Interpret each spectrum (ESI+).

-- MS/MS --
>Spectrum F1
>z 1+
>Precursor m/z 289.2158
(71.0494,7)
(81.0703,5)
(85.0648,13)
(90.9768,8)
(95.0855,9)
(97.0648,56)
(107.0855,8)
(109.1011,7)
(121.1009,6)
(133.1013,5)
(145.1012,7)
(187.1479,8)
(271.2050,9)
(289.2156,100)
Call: C19H29O2+; most likely C19H28O2 as [M+H]+. No structure assigned. (p = 0.93). RT = 244 s.
Structure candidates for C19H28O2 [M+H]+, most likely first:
- CC(=O)C1(C)CCC2C(CCC3=CC(=O)CCC32C)C1C: 0.09
- CC12CCC3C(CCC4CCC(=O)CC43C)C1CCC2=O: 0.05
- 17beta-hydroxy-5-androsten-3-one, CC12CCC(=O)CC1=CCC1C2CCC2(C)C(O)CCC12: 0.04
- something else: 0.82
Fragment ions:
- 289.2156: C19H29O2+ precursor
- 271.2050: C19H27O+ (loss of H2O)
- 187.1479: C14H19+
- 145.1012: C11H13+
- 133.1013: C10H13+
- 121.1009: C9H13+
- 109.1011: C8H13+
- 107.0855: C8H11+
- 97.0648: C6H9O+
- 95.0855: C7H11+
- 85.0648: C5H9O+
- 81.0703: C6H9+
- 71.0494: C4H7O+

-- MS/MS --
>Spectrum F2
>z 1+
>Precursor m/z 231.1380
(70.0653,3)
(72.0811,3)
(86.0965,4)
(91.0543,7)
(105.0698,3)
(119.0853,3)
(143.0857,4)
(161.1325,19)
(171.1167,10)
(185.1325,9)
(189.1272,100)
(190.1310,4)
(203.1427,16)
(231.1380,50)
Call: The ion is C15H19O2+. (p = 1.00). RT = 179 s.
Fragment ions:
- 231.1380: C15H19O2+ precursor
- 203.1427: C14H19O+ (loss of CO)
- 189.1272: C13H17O+ (loss of C2H2O)
- 185.1325: C14H17+ (loss of CH2O2)
- 171.1167: C13H15+ (loss of C2H4O2)
- 161.1325: C12H17+ (loss of C3H2O2)
- 143.0857: C11H11+ (loss of C4H8O2)
- 91.0543: C7H7+

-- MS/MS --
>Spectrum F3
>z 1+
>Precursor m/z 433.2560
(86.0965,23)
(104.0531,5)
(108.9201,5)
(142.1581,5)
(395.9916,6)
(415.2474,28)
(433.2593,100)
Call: Unknown. RT = 185 s

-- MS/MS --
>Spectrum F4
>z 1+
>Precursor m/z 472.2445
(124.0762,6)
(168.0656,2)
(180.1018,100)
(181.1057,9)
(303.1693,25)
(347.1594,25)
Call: Unassigned. RT = 226 s

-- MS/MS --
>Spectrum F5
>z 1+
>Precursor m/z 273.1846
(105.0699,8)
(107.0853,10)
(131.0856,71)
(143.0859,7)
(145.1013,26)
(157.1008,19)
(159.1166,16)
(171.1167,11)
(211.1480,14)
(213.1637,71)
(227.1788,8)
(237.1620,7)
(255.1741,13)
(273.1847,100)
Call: The ion is C18H25O2+. (p = 1.00). RT = 220 s.
Structure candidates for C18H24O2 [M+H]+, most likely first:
- CC1(CC(=O)O)CCCC2(C)c3ccccc3CCC12 (in silico): 0.09
- COC(=O)C1(C)CCCC2(C)c3ccccc3CCC12: 0.04
- Cc1ccc2c(c1)C1(C)CCCC(C)(C(=O)O)C1CC2: 0.03
- something else: 0.84
Fragment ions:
- 273.1847: C18H25O2+ precursor
- 255.1741: C18H23O+ (loss of H2O)
- 227.1788: C17H23+ (loss of CH2O2)
- 213.1637: C16H21+ (loss of C2H4O2)
- 211.1480: C16H19+ (loss of C2H6O2)
- 171.1167: C13H15+
- 159.1166: C12H15+
- 157.1008: C12H13+
- 145.1013: C11H13+
- 143.0859: C11H11+
- 131.0856: C10H11+
- 107.0853: C8H11+
- 105.0699: C8H9+

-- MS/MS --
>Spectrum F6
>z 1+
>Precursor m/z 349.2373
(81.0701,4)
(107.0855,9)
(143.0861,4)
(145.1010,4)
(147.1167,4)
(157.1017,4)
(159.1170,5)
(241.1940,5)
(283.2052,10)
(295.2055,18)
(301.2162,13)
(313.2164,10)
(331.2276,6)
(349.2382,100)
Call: The ion is C21H33O4+. (p = 1.00). RT = 197 s.
Fragment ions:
- 349.2382: C21H33O4+ precursor
- 331.2276: C21H31O3+ (loss of H2O)
- 313.2164: C21H29O2+ (loss of 2 H2O)
- 301.2162: C20H29O2+ (loss of CH4O2)
- 295.2055: C21H27O+ (loss of 3 H2O)
- 283.2052: C20H27O+ (loss of CH6O3)
- 159.1170: C12H15+
- 157.1017: C12H13+
- 147.1167: C11H15+
- 145.1010: C11H13+
- 143.0861: C11H11+
- 107.0855: C8H11+
- 81.0701: C6H9+

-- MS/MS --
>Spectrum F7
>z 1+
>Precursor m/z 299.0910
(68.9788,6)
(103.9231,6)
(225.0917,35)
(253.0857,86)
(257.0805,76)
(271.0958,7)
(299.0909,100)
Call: The ion is C17H15O5+. (p = 1.00). RT = 193 s.
Fragment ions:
- 299.0909: C17H15O5+ precursor
- 271.0958: C16H15O4+ (loss of CO)
- 257.0805: C15H13O4+ (loss of C2H2O)
- 253.0857: C16H13O3+ (loss of CH2O2)
- 225.0917: C15H13O2+ (loss of C2H2O3)

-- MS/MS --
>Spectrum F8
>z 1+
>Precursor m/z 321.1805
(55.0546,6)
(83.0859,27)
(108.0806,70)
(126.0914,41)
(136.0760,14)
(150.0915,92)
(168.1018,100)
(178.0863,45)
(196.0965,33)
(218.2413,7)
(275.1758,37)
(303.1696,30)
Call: C17H25N2O4+; most likely C17H24N2O4 as [M+H]+. No structure assigned. (p = 0.91). RT = 221 s.
Fragment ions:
- 303.1696: C17H23N2O3+ (loss of H2O)
- 275.1758: C16H23N2O2+ (loss of CH2O2)
- 196.0965: C10H14NO3+
- 178.0863: C10H12NO2+
- 168.1018: C9H14NO2+
- 150.0915: C9H12NO+
- 136.0760: C8H10NO+
- 126.0914: C7H12NO+
- 108.0806: C7H10N+
- 83.0859: C6H11+
- 55.0546: C4H7+

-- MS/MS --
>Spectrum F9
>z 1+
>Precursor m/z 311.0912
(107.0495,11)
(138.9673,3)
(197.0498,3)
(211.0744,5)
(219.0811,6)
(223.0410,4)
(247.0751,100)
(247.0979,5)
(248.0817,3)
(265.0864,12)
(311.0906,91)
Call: C18H15O5+; most likely C18H14O5 as [M+H]+. No structure assigned. (p = 0.95). RT = 191 s.
Fragment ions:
- 311.0906: C18H15O5+ precursor
- 265.0864: C17H13O3+ (loss of CH2O2)
- 247.0751: C17H11O2+ (loss of CH2O2 + H2O)
- 219.0811: C16H11O+ (loss of C2H4O4)
- 211.0744: C14H11O2+
- 107.0495: C7H7O+

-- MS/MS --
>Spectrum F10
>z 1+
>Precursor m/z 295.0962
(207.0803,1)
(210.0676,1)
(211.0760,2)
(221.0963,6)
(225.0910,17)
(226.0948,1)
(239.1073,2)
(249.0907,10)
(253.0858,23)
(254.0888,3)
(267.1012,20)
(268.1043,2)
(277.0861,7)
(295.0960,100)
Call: The ion is C18H15O4+. (p = 1.00). RT = 203 s.
Fragment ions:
- 295.0960: C18H15O4+ precursor
- 277.0861: C18H13O3+ (loss of H2O)
- 267.1012: C17H15O3+ (loss of CO)
- 253.0858: C16H13O3+ (loss of C2H2O)
- 249.0907: C17H13O2+ (loss of CH2O2)
- 239.1073: C16H15O2+ (loss of C2O2)
- 225.0910: C15H13O2+ (loss of C3H2O2)
- 221.0963: C16H13O+ (loss of C2H2O3)
- 211.0760: C14H11O2+ (loss of C4H4O2)
- 207.0803: C15H11O+ (loss of C3H4O3)

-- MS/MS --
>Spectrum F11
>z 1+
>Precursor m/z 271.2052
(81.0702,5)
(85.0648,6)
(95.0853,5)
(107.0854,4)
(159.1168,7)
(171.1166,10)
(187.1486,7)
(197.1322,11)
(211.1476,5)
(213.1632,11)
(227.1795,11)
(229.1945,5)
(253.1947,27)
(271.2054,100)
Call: The ion is C19H27O+. Class: Steroids and steroid derivatives. (p = 1.00). RT = 245 s.
Fragment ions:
- 271.2054: C19H27O+ precursor
- 253.1947: C19H25+ (loss of H2O)
- 229.1945: C17H25+ (loss of C2H2O)
- 227.1795: C17H23+ (loss of C2H4O)
- 213.1632: C16H21+ (loss of C3H6O)
- 211.1476: C16H19+ (loss of C3H8O)
- 197.1322: C15H17+ (loss of C4H10O)
- 187.1486: C14H19+ (loss of C5H8O)
- 171.1166: C13H15+
- 159.1168: C12H15+
- 107.0854: C8H11+
- 95.0853: C7H11+
- 85.0648: C5H9O+
- 81.0702: C6H9+

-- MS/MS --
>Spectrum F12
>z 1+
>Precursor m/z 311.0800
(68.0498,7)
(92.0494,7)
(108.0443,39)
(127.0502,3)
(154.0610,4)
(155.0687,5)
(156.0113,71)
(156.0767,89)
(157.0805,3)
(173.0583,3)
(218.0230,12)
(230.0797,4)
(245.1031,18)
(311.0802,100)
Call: Level 2: Sulfadimethoxine | C12H14N4O4S | [M+H]+ | COc1cc(NS(=O)(=O)c2ccc(N)cc2)nc(OC)n1 Alternative with the same formula: Sulfadoxine (COc1ncnc(NS(=O)(=O)c2ccc(N)cc2)c1OC). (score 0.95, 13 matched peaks). RT = 218 s.
Fragment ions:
- 311.0802: C12H15N4O4S+ precursor
- 245.1031: C12H13N4O2+ (loss of H2O2S)
- 218.0230: C6H8N3O4S+ (loss of C6H7N)
- 156.0767: C6H10N3O2+
- 156.0113: C6H6NO2S+
- 154.0610: C6H8N3O2+
- 127.0502: C5H7N2O2+
- 108.0443: C6H6NO+
- 92.0494: C6H6N+

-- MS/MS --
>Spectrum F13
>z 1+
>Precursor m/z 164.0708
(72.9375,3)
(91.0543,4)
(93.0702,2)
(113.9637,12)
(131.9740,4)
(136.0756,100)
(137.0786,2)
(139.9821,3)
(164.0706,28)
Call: The ion is C9H10NO2+. (p = 0.98). RT = 187 s.
Structure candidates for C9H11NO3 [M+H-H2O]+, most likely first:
- Tyrosine, NC(Cc1ccc(O)cc1)C(=O)O: 0.15
- 2-(2-imino-6-oxocyclohexylidene)propanoic acid, CC(C(=O)O)=C1C(=N)CCCC1=O: 0.05
- CC(=O)c1c(CO)cnc(C)c1O: 0.04
- 3-Hydroxyphenylalanine, NC(Cc1cccc(O)c1)C(=O)O: 0.03
- something else: 0.73
Fragment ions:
- 164.0706: C9H10NO2+ precursor
- 136.0756: C8H10NO+ (loss of CO)

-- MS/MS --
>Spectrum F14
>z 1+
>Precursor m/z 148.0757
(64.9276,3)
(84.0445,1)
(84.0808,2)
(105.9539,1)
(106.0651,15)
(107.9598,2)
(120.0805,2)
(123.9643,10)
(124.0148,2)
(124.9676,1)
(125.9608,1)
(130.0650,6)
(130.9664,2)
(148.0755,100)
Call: The ion is C9H10NO+. (p = 0.97). RT = 179 s.
Structure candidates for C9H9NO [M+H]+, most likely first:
- Indole-3-carbinol, OCc1c[nH]c2ccccc12: 0.40
- O=C1CCc2ccccc2N1: 0.16
- 2,3-dihydro-1H-quinolin-4-one, O=C1CCNc2ccccc21: 0.04
- something else: 0.40
Fragment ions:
- 148.0755: C9H10NO+ precursor
- 130.0650: C9H8N+ (loss of H2O)
- 120.0805: C8H10N+ (loss of CO)
- 106.0651: C7H8N+ (loss of C2H2O)
- 84.0445: C4H6NO+ (loss of C5H4)

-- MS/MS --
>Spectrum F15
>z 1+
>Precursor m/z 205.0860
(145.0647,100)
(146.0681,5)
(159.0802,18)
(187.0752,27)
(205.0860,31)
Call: The ion is C12H13O3+. (p = 1.00). RT = 196 s.
Fragment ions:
- 205.0860: C12H13O3+ precursor
- 187.0752: C12H11O2+ (loss of H2O)
- 159.0802: C11H11O+ (loss of CH2O2)
- 145.0647: C10H9O+ (loss of C2H4O2)

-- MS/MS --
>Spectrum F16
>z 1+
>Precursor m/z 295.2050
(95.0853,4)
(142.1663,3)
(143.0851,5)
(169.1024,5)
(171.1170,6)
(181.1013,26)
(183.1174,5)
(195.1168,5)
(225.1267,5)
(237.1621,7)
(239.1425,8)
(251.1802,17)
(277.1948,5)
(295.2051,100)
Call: Best ion formula, uncertain: C21H27O+. (p = 0.86). RT = 221 s.
Fragment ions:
- 295.2051: C21H27O+ precursor
- 277.1948: C21H25+ (loss of H2O)
- 251.1802: C19H23+ (loss of C2H4O)
- 239.1425: C17H19O+ (loss of C4H8)
- 225.1267: C16H17O+ (loss of C5H10)
- 195.1168: C15H15+
- 183.1174: C14H15+
- 181.1013: C14H13+
- 171.1170: C13H15+
- 143.0851: C11H11+
- 95.0853: C7H11+

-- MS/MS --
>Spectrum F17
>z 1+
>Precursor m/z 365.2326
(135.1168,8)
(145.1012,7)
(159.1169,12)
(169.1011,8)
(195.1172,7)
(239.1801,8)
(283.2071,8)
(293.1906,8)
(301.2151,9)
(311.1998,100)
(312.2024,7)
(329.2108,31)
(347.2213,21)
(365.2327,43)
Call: C21H33O5+; most likely C21H32O5 as [M+H]+. No structure assigned. (p = 0.83). RT = 183 s.
Structure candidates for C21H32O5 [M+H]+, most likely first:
- 3a,11b,21-Trihydroxy-20-oxo-5b-pregnan-18-al, CC12CCC(O)CC1CCC1C2C(O)CC2(C=O)C(C(=O)CO)CCC12: 0.27
- Tetrahydrocortisone, CC12CCC(O)CC1CCC1C2C(=O)CC2(C)C1CCC2(O)C(=O)CO: 0.16
- Tetrahydroaldosterone, CC12CCC(O)CC1CCC1C2C2CC3(C(O)O2)C(C(=O)CO)CCC13: 0.05
- something else: 0.52
Fragment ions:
- 365.2327: C21H33O5+ precursor
- 347.2213: C21H31O4+ (loss of H2O)
- 329.2108: C21H29O3+ (loss of 2 H2O)
- 311.1998: C21H27O2+ (loss of 3 H2O)
- 293.1906: C21H25O+ (loss of H8O4)
- 239.1801: C18H23+
- 195.1172: C15H15+
- 169.1011: C13H13+
- 159.1169: C12H15+
- 145.1012: C11H13+
- 135.1168: C10H15+

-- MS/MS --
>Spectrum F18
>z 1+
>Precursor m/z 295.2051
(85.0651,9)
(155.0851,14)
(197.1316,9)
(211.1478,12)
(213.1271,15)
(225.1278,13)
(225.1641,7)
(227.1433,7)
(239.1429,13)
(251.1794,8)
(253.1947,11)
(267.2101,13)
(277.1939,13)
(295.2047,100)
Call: The ion is C21H27O+. (p = 0.92). RT = 244 s.
Fragment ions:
- 295.2047: C21H27O+ precursor
- 267.2101: C20H27+ (loss of CO)
- 253.1947: C19H25+ (loss of C2H2O)
- 251.1794: C19H23+ (loss of C2H4O)
- 239.1429: C17H19O+ (loss of C4H8)
- 227.1433: C16H19O+ (loss of C5H8)
- 225.1641: C17H21+ (loss of C4H6O)
- 225.1278: C16H17O+ (loss of C5H10)
- 213.1271: C15H17O+ (loss of C6H10)
- 211.1478: C16H19+ (loss of C5H8O)
- 197.1316: C15H17+ (loss of C6H10O)
- 155.0851: C12H11+
- 85.0651: C5H9O+

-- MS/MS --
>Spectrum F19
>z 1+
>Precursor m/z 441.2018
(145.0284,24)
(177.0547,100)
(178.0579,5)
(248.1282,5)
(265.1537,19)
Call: Putatively Diferuloyl putrescine (C24H28N2O6, [M+H]+): COc1cc(C=CC(=O)NCCCCNC(=O)C=Cc2ccc(O)c(OC)c2)ccc1O. RT = 226 s.
Fragment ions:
- 265.1537: C14H21N2O3+ (*NCCCCNC(=O)C=Cc1ccc(O)c(OC)c1)
- 248.1282: C14H18NO3+ (*CCCCNC(=O)C=Cc1ccc(O)c(OC)c1)
- 177.0547: C10H9O3+ feruloyl acylium
- 145.0284: C9H5O2+

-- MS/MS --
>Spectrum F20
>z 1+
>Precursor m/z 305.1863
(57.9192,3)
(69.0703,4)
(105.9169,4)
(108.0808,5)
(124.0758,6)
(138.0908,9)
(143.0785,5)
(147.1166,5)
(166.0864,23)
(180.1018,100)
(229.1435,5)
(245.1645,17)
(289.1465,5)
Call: The ion is C17H25N2O3+. (p = 0.98). RT = 205 s.
Fragment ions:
- 245.1645: C15H21N2O+ (loss of C2H4O2)
- 180.1018: C10H14NO2+
- 166.0864: C9H12NO2+
- 147.1166: C11H15+
- 138.0908: C8H12NO+
- 124.0758: C7H10NO+
- 108.0808: C7H10N+

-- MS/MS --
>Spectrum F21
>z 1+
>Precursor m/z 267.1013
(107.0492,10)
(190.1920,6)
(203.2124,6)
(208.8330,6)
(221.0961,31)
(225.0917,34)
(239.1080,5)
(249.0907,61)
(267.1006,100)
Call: The ion is C17H15O3+. (p = 1.00). RT = 204 s.
Fragment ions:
- 267.1006: C17H15O3+ precursor
- 249.0907: C17H13O2+ (loss of H2O)
- 225.0917: C15H13O2+ (loss of C2H2O)
- 221.0961: C16H13O+ (loss of CH2O2)
- 107.0492: C7H7O+

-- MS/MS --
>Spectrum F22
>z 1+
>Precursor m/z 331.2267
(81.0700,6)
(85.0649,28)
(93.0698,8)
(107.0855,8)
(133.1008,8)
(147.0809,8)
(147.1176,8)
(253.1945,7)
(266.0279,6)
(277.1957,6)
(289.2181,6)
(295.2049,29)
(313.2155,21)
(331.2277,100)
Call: The ion is C21H31O3+. Class: Steroids and steroid derivatives. (p = 1.00). RT = 214 s.
Fragment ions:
- 331.2277: C21H31O3+ precursor
- 313.2155: C21H29O2+ (loss of H2O)
- 295.2049: C21H27O+ (loss of 2 H2O)
- 277.1957: C21H25+ (loss of 3 H2O)
- 253.1945: C19H25+ (loss of C2H6O3)
- 147.1176: C11H15+
- 147.0809: C10H11O+
- 133.1008: C10H13+
- 107.0855: C8H11+
- 93.0698: C7H9+
- 85.0649: C5H9O+
- 81.0700: C6H9+

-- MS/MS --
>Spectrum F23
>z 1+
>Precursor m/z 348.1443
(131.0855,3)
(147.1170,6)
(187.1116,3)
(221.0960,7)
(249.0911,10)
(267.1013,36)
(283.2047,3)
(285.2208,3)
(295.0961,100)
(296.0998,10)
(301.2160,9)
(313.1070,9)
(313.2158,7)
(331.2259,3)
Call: C18H22NO6+; most likely C18H18O6 as [M+NH4]+. No structure assigned. (p = 0.95). RT = 205 s.
Fragment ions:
- 313.1070: C18H17O5+ (loss of H2O + NH3)
- 295.0961: C18H15O4+ (loss of 2 H2O + NH3)
- 267.1013: C17H15O3+ (loss of CH7NO3)
- 249.0911: C17H13O2+ (loss of CH9NO4)
- 221.0960: C16H13O+
- 147.1170: C11H15+

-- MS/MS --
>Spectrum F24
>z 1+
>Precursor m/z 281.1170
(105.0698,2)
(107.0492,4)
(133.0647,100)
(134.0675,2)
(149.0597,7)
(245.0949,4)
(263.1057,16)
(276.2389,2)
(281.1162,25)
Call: The ion is C18H17O3+. (p = 0.98). RT = 216 s.
Structure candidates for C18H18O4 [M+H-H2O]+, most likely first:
- Enterolactone, O=C1OCC(Cc2cccc(O)c2)C1Cc1cccc(O)c1: 0.30
- something else: 0.70
Fragment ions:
- 281.1162: C18H17O3+ precursor
- 149.0597: C9H9O2+
- 133.0647: C9H9O+

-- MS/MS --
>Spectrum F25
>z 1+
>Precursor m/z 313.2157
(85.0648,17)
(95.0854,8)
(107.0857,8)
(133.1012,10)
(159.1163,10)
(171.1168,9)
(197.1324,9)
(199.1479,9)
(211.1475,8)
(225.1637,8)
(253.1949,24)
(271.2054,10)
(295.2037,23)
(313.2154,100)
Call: The ion is C21H29O2+. (p = 1.00). RT = 244 s.
Structure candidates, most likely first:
- dydrogesterone, CC(=O)C1CCC2C3C=CC4=CC(=O)CCC4(C)C3CCC12C as [M+H]+: 0.10
- 11alpha,12alpha-Epoxy-5beta-pregnane-3,20-dione, CC(=O)C1CCC2C3CCC4CC(=O)CCC4(C)C3C3OC3C12C as [M+H-H2O]+: 0.07
- CC(=O)C1CCC2C3=CCC4CC(=O)CCC4(C)C3CC(O)C12C as [M+H-H2O]+ (in silico): 0.03
- something else: 0.80
Fragment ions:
- 313.2154: C21H29O2+ precursor
- 271.2054: C19H27O+ (loss of C2H2O)
- 253.1949: C19H25+ (loss of C2H4O2)
- 225.1637: C17H21+ (loss of C4H8O2)
- 211.1475: C16H19+
- 199.1479: C15H19+
- 197.1324: C15H17+
- 171.1168: C13H15+
- 159.1163: C12H15+
- 133.1012: C10H13+
- 107.0857: C8H11+
- 95.0854: C7H11+
- 85.0648: C5H9O+

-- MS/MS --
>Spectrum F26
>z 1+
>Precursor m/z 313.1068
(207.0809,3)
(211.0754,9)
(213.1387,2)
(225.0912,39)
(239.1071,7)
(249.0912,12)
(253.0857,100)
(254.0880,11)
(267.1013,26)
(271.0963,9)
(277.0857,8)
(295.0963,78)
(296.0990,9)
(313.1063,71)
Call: The ion is C18H17O5+. (p = 1.00). RT = 203 s.
Fragment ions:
- 313.1063: C18H17O5+ precursor
- 295.0963: C18H15O4+ (loss of H2O)
- 277.0857: C18H13O3+ (loss of 2 H2O)
- 271.0963: C16H15O4+ (loss of C2H2O)
- 267.1013: C17H15O3+ (loss of CH2O2)
- 253.0857: C16H13O3+ (loss of C2H4O2)
- 249.0912: C17H13O2+ (loss of CH2O2 + H2O)
- 239.1071: C16H15O2+ (loss of C2H2O3)
- 225.0912: C15H13O2+ (loss of C3H4O3)
- 211.0754: C14H11O2+

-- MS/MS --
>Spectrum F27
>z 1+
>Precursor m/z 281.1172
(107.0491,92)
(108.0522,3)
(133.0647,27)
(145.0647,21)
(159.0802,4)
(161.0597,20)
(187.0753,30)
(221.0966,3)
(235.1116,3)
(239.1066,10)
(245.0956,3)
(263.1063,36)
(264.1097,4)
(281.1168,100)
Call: The ion is C18H17O3+. (p = 1.00). RT = 195 s.
Fragment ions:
- 281.1168: C18H17O3+ precursor
- 263.1063: C18H15O2+ (loss of H2O)
- 239.1066: C16H15O2+ (loss of C2H2O)
- 187.0753: C12H11O2+ (loss of C6H6O)
- 161.0597: C10H9O2+
- 159.0802: C11H11O+
- 145.0647: C10H9O+
- 133.0647: C9H9O+
- 107.0491: C7H7O+

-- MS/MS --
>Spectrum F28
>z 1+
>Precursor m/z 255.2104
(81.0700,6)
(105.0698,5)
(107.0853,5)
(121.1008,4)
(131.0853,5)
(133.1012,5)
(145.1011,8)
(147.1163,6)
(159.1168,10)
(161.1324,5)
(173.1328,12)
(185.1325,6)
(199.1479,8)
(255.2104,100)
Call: The ion is C19H27+. Class: Steroids and steroid derivatives. (p = 1.00). RT = 241 s.
Fragment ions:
- 255.2104: C19H27+ precursor
- 199.1479: C15H19+ (loss of C4H8)
- 185.1325: C14H17+ (loss of C5H10)
- 173.1328: C13H17+ (loss of C6H10)
- 161.1324: C12H17+ (loss of C7H10)
- 159.1168: C12H15+ (loss of C7H12)
- 147.1163: C11H15+
- 145.1011: C11H13+
- 133.1012: C10H13+
- 131.0853: C10H11+
- 121.1008: C9H13+
- 107.0853: C8H11+
- 105.0698: C8H9+
- 81.0700: C6H9+

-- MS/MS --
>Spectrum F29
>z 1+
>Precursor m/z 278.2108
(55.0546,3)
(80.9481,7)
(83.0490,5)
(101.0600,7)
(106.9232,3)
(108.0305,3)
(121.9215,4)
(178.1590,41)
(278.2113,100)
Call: The ion is C17H28NO2+. (p = 1.00). RT = 210 s.
Fragment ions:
- 278.2113: C17H28NO2+ precursor
- 178.1590: C12H20N+
- 101.0600: C5H9O2+
- 83.0490: C5H7O+
- 55.0546: C4H7+

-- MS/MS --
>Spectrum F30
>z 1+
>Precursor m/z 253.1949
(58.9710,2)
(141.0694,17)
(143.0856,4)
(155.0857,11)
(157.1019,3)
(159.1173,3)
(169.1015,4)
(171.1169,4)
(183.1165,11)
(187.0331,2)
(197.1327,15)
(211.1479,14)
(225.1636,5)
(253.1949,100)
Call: The ion is C19H25+. (p = 1.00). RT = 245 s.
Fragment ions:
- 253.1949: C19H25+ precursor
- 225.1636: C17H21+ (loss of C2H4)
- 211.1479: C16H19+ (loss of C3H6)
- 197.1327: C15H17+ (loss of C4H8)
- 183.1165: C14H15+ (loss of C5H10)
- 171.1169: C13H15+ (loss of C6H10)
- 169.1015: C13H13+ (loss of C6H12)
- 159.1173: C12H15+ (loss of C7H10)
- 157.1019: C12H13+ (loss of C7H12)
- 155.0857: C12H11+ (loss of C7H14)
- 143.0856: C11H11+
- 141.0694: C11H9+

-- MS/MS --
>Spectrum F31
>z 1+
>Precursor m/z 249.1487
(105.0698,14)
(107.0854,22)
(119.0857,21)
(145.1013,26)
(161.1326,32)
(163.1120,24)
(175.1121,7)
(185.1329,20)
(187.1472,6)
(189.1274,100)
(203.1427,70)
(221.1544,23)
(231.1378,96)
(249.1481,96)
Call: The ion is C15H21O3+. Class: Prenol lipids. (p = 1.00). RT = 178 s.
Fragment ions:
- 249.1481: C15H21O3+ precursor
- 231.1378: C15H19O2+ (loss of H2O)
- 221.1544: C14H21O2+ (loss of CO)
- 203.1427: C14H19O+ (loss of CH2O2)
- 189.1274: C13H17O+ (loss of C2H4O2)
- 187.1472: C14H19+ (loss of CH2O3)
- 185.1329: C14H17+ (loss of CH2O2 + H2O)
- 175.1121: C12H15O+ (loss of C3H6O2)
- 163.1120: C11H15O+ (loss of C4H6O2)
- 161.1326: C12H17+ (loss of C3H4O3)
- 145.1013: C11H13+
- 119.0857: C9H11+
- 107.0854: C8H11+
- 105.0698: C8H9+

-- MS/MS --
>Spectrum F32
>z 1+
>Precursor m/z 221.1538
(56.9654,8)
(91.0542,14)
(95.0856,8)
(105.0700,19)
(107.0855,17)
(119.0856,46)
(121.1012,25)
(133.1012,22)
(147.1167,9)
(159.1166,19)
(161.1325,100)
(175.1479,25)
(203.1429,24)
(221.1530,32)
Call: The ion is C14H21O2+. (p = 1.00). RT = 179 s.
Fragment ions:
- 221.1530: C14H21O2+ precursor
- 203.1429: C14H19O+ (loss of H2O)
- 175.1479: C13H19+ (loss of CH2O2)
- 161.1325: C12H17+ (loss of C2H4O2)
- 159.1166: C12H15+ (loss of C2H6O2)
- 147.1167: C11H15+ (loss of C3H6O2)
- 133.1012: C10H13+ (loss of C4H8O2)
- 121.1012: C9H13+
- 119.0856: C9H11+
- 107.0855: C8H11+
- 105.0700: C8H9+
- 95.0856: C7H11+
- 91.0542: C7H7+

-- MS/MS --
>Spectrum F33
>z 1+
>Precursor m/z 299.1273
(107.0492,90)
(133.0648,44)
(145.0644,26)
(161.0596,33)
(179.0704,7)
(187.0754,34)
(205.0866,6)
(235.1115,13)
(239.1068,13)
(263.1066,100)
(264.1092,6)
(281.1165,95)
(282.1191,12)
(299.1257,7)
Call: Putatively Enterolactone (C18H18O4, [M+H]+): O=C1OCC(Cc2cccc(O)c2)C1Cc1cccc(O)c1. (Lignans, neolignans and related compounds > Furanoid lignans). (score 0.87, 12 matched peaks). RT = 196 s.
Fragment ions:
- 299.1257: C18H19O4+ precursor
- 281.1165: C18H17O3+ (loss of H2O)
- 263.1066: C18H15O2+ (loss of 2 H2O)
- 239.1068: C16H15O2+ (loss of C2H4O2)
- 235.1115: C17H15O+ (loss of CH2O2 + H2O)
- 205.0866: C12H13O3+ (loss of C6H6O)
- 187.0754: C12H11O2+
- 179.0704: C10H11O3+
- 161.0596: C10H9O2+
- 145.0644: C10H9O+
- 133.0648: C9H9O+
- 107.0492: C7H7O+ (*Cc1cccc(O)c1)

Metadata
Source: Rattus
Acquired on: Q Exactive
Preparation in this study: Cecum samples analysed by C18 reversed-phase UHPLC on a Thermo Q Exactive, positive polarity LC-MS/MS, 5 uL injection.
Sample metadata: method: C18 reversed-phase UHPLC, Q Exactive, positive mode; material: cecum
Data set: SEED - Rat Cecum
Repository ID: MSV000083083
